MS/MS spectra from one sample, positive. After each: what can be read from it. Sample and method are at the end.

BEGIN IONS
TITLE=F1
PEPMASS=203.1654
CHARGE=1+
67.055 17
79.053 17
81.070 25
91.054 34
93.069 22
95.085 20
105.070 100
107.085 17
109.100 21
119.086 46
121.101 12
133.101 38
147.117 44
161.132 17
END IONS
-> Fragment formulas: 133.101 C10H13+, 119.086 C9H11+, 105.070 C8H9+, 93.069 C7H9+, 91.054 C7H7+, 81.070 C6H9+. Composition C11H23O3+; not identified further. (p = 0.97). tR 955 s.

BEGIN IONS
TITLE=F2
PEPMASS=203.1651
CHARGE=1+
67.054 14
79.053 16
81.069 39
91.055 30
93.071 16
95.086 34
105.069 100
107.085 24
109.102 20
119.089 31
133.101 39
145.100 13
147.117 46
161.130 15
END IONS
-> Assigned ions: 133.101 C10H13+, 105.069 C8H9+, 95.086 C7H11+, 81.069 C6H9+. Composition C11H23O3+; not identified further. (p = 0.97). tR 954 s.

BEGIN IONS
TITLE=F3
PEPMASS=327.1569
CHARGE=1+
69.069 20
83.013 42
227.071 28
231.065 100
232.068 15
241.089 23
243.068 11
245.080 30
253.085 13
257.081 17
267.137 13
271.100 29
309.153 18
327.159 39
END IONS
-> Main product ions: 245.080 C14H13O4+, 231.065 C13H11O4+, 227.071 C14H11O3+, 83.013 C4H3O2+. Composition C20H23O4+; not identified further. (p = 1.00). tR 866 s.

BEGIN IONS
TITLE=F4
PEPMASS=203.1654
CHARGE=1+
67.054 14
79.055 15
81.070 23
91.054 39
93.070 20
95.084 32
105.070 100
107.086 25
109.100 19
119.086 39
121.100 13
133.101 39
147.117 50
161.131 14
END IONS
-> Fragment formulas: 119.086 C9H11+, 105.070 C8H9+, 91.054 C7H7+. Composition C11H23O3+; not identified further. (p = 0.97). tR 954 s.

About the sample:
Species: Eremophila retropila
MS platform: micrOTOF-Q II
Setting: eremean
Phylogenetic clade: h
Material: leaf extract
Study: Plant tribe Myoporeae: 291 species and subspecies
